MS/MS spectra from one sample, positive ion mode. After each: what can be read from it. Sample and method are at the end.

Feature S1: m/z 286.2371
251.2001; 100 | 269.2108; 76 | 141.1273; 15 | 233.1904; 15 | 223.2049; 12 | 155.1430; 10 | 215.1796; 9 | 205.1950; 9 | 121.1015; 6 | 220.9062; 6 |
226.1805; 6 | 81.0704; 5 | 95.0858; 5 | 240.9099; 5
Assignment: C16H32NO3+; most likely C16H28O3 as [M+NH4]+. No structure assigned. It comes off at 293 s. Collision energy 25.
Fragment ions: 81.0704 = C6H9+; 95.0858 = C7H11+; 121.1015 = C9H13+; 141.1273 = C9H17O+; 155.1430 = C10H19O+; 205.1950 = C15H25+ (CH7NO3 lost); 215.1796 = C16H23+ (H9NO3 lost); 223.2049 = C15H27O+ (CH5NO2 lost); 226.1805 = C13H24NO2+ (C3H8O lost); 233.1904 = C16H25O+ (2 H2O + NH3 lost); 251.2001 = C16H27O2+ (H2O + NH3 lost); 269.2108 = C16H29O3+ (NH3 lost)

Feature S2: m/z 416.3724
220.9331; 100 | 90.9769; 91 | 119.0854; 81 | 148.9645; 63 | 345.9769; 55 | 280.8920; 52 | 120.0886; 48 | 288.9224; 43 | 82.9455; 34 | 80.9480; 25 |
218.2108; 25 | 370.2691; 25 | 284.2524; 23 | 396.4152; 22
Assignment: Unassigned. It comes off at 294 s. Collision energy 25.

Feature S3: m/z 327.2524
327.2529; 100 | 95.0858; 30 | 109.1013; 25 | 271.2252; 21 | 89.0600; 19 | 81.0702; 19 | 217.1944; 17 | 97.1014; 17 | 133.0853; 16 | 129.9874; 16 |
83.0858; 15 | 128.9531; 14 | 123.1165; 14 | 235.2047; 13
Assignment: Ion formula C19H35O4+; adduct and structure open. It comes off at 294 s. Collision energy 25.
Fragment ions: 81.0702 = C6H9+; 83.0858 = C6H11+; 95.0858 = C7H11+; 97.1014 = C7H13+; 109.1013 = C8H13+; 123.1165 = C9H15+; 217.1944 = C16H25+; 327.2529 = C19H35O4+ precursor

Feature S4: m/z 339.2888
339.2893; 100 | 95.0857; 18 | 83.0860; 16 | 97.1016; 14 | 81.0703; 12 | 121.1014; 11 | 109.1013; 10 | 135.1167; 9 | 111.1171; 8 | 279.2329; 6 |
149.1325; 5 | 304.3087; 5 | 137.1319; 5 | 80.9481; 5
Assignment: Ion formula C21H39O3+; adduct and structure open. Class: Glycerolipids. It comes off at 294 s. Collision energy 25.
Fragment ions: 81.0703 = C6H9+; 83.0860 = C6H11+; 95.0857 = C7H11+; 97.1016 = C7H13+; 109.1013 = C8H13+; 111.1171 = C8H15+; 121.1014 = C9H13+; 135.1167 = C10H15+; 137.1319 = C10H17+; 149.1325 = C11H17+; 279.2329 = C18H31O2+ (C3H8O lost); 339.2893 = C21H39O3+ precursor

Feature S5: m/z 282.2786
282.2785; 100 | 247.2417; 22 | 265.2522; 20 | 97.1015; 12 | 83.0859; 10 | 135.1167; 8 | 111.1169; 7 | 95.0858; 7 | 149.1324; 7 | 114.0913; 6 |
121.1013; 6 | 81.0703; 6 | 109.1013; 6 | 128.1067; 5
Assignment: Ion formula C18H36NO+; adduct and structure open. Class: Fatty Acyls. It comes off at 294 s. Collision energy 25.
Fragment ions: 81.0703 = C6H9+; 83.0859 = C6H11+; 95.0858 = C7H11+; 97.1015 = C7H13+; 109.1013 = C8H13+; 111.1169 = C8H15+; 114.0913 = C6H12NO+; 121.1013 = C9H13+; 128.1067 = C7H14NO+; 135.1167 = C10H15+; 149.1324 = C11H17+; 247.2417 = C18H31+ (H2O + NH3 lost); 265.2522 = C18H33O+ (NH3 lost); 282.2785 = C18H36NO+ precursor

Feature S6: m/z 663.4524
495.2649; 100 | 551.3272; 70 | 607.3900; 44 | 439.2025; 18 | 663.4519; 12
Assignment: Neutral formula C42H63O4P ([M+H]+); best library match Tris(2,4-di-tert-butylphenyl)phosphate, SMILES CC(C)(C)c1ccc(OP(=O)(Oc2ccc(C(C)(C)C)cc2C(C)(C)C)Oc2ccc(C(C)(C)C)cc2C(C)(C)C)c(C(C)(C)C)c1. No standard was run, so an isomer is possible. Class: Organic phosphoric acids and derivatives. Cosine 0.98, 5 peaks. It comes off at 295 s. Collision energy 25.
Fragment ions: 439.2025 = C26H32O4P+; 495.2649 = C30H40O4P+; 551.3272 = C34H48O4P+; 607.3900 = C38H56O4P+ (C4H8 lost); 663.4519 = C42H64O4P+ precursor

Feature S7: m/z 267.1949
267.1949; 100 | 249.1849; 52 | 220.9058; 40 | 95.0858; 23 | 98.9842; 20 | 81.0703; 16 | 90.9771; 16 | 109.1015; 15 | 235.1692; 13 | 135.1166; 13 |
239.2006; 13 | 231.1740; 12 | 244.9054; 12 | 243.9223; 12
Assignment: Ion formula C16H27O3+; adduct and structure open. It comes off at 296 s. Collision energy 25.
Fragment ions: 81.0703 = C6H9+; 95.0858 = C7H11+; 109.1015 = C8H13+; 135.1166 = C10H15+; 231.1740 = C16H23O+ (2 H2O lost); 235.1692 = C15H23O2+ (CH4O lost); 239.2006 = C15H27O2+ (CO lost); 249.1849 = C16H25O2+ (H2O lost); 267.1949 = C16H27O3+ precursor

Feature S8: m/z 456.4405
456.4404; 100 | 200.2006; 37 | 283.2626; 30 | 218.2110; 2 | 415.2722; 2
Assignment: Ion C28H58NO3+; neutral C28H57NO3, RDBE 1; structure open. It comes off at 297 s. Collision energy 25.
Fragment ions: 200.2006 = C12H26NO+; 218.2110 = C12H28NO2+; 283.2626 = C18H35O2+; 456.4404 = C28H58NO3+ precursor

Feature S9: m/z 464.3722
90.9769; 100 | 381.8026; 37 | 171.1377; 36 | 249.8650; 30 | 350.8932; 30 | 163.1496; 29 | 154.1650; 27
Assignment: No annotation. It comes off at 297 s. Collision energy 25.

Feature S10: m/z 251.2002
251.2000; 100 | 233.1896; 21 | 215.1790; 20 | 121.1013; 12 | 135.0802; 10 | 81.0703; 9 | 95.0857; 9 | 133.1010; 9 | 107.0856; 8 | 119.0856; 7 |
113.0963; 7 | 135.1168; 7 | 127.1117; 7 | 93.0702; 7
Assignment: Ion formula C16H27O2+; adduct and structure open. It comes off at 298 s. Collision energy 25.
Fragment ions: 81.0703 = C6H9+; 93.0702 = C7H9+; 95.0857 = C7H11+; 107.0856 = C8H11+; 113.0963 = C7H13O+; 119.0856 = C9H11+; 121.1013 = C9H13+; 127.1117 = C8H15O+; 133.1010 = C10H13+; 135.0802 = C9H11O+; 135.1168 = C10H15+; 215.1790 = C16H23+ (2 H2O lost); 233.1896 = C16H25O+ (H2O lost); 251.2000 = C16H27O2+ precursor

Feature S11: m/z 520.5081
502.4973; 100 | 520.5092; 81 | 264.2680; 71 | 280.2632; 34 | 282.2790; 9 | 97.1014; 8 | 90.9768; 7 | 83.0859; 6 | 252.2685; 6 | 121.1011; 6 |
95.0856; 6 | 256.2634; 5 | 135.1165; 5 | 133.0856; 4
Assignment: [M+H-H2O]+ of Cer 18:1;O2/16:0, C34H67NO3 (rule-based lipid annotation). Double-bond positions are not determined. It comes off at 298 s. Collision energy 25.
Fragment ions: 83.0859 = C6H11+; 95.0856 = C7H11+; 97.1014 = C7H13+; 121.1011 = C9H13+; 135.1165 = C10H15+; 252.2685 = C17H34N+; 256.2634 = C16H34NO+; 264.2680 = C18H34N+; 280.2632 = C18H34NO+; 282.2790 = C18H36NO+; 502.4973 = C34H64NO+ (H2O lost); 520.5092 = C34H66NO2+ precursor

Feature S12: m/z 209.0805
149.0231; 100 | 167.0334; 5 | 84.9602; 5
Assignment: C11H13O4+; most likely C11H12O4 as [M+H]+. No structure assigned. It comes off at 298 s. Collision energy 25.
Fragment ions: 149.0231 = C8H5O3+ (C3H8O lost); 167.0334 = C8H7O4+ (C3H6 lost)
Structure candidates for C11H12O4 [M+H]+, most likely first: 0.15 2-propoxycarbonylbenzoic acid, CCCOC(=O)c1ccccc1C(=O)O; 0.85 other

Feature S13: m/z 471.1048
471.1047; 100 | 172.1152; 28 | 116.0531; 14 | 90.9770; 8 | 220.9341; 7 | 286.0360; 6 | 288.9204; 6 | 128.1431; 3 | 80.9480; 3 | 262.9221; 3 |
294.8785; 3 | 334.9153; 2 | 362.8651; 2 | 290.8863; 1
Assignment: Unassigned. It comes off at 300 s. Collision energy 25.

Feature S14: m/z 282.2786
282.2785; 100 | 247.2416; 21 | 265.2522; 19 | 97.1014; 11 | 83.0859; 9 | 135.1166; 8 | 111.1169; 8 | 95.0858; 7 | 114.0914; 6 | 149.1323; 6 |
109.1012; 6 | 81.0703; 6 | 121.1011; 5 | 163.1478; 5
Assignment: Ion formula C18H36NO+; adduct and structure open. Class: Fatty Acyls. It comes off at 301 s. Collision energy 25.
Fragment ions: 81.0703 = C6H9+; 83.0859 = C6H11+; 95.0858 = C7H11+; 97.1014 = C7H13+; 109.1012 = C8H13+; 111.1169 = C8H15+; 114.0914 = C6H12NO+; 121.1011 = C9H13+; 135.1166 = C10H15+; 149.1323 = C11H17+; 247.2416 = C18H31+ (H2O + NH3 lost); 265.2522 = C18H33O+ (NH3 lost); 282.2785 = C18H36NO+ precursor

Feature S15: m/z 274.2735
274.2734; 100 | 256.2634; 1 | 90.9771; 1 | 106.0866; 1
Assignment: Ion formula C16H36NO2+; adduct and structure open. It comes off at 301 s. Collision energy 25.
Fragment ions: 106.0866 = C4H12NO2+; 256.2634 = C16H34NO+ (H2O lost); 274.2734 = C16H36NO2+ precursor
Structure candidates, most likely first: 0.30 Palmitic acid, CCCCCCCCCCCCCCCC(=O)O as [M+NH4]+; 0.05 Lauryldiethanolamine, CCCCCCCCCCCCN(CCO)CCO as [M+H]+; 0.65 other

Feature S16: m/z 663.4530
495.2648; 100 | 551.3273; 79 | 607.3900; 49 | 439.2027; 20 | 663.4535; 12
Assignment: Putatively Tris(2,4-di-tert-butylphenyl)phosphate (C42H63O4P, [M+H]+): CC(C)(C)c1ccc(OP(=O)(Oc2ccc(C(C)(C)C)cc2C(C)(C)C)Oc2ccc(C(C)(C)C)cc2C(C)(C)C)c(C(C)(C)C)c1 Isomers are not excluded. Compound class: Organic acids and derivatives / Organic phosphoric acids and derivatives. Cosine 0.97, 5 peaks. It comes off at 301 s. Collision energy 25.
Fragment ions: 439.2027 = C26H32O4P+; 495.2648 = C30H40O4P+; 551.3273 = C34H48O4P+; 607.3900 = C38H56O4P+ (C4H8 lost); 663.4535 = C42H64O4P+ precursor

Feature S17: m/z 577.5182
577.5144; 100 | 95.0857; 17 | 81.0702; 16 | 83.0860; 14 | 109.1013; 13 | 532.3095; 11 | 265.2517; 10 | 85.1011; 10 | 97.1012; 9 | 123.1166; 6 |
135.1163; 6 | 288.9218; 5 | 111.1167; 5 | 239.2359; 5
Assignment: Unassigned. It comes off at 302 s. Collision energy 25.

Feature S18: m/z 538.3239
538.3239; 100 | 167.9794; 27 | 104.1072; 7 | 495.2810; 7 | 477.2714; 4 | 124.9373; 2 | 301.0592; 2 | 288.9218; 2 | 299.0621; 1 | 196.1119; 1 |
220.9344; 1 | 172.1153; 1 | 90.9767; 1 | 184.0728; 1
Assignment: Unassigned. It comes off at 303 s. Collision energy 25.

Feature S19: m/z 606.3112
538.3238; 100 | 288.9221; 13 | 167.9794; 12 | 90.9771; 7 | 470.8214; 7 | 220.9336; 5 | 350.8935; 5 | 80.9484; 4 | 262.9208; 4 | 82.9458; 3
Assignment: No confident match or formula. It comes off at 303 s. Collision energy 25.

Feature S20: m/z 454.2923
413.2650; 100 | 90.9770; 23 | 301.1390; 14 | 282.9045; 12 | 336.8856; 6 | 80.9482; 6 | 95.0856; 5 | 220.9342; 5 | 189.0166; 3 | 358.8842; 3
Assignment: Unknown. It comes off at 304 s. Collision energy 25.

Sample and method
Source: Homo sapiens
Mass spectrometer: ABI Sciex 6600 TripleTOF
Sample: strain: PLC/PRF/5 (PLC) hepatocellular carcinoma cell line; material: Cultured cells; genotype: circLARP2 knockout; chromatography: HILIC; ACQUITY UPLC BEH Amide (100 x 2.1mm,1.7um)
Data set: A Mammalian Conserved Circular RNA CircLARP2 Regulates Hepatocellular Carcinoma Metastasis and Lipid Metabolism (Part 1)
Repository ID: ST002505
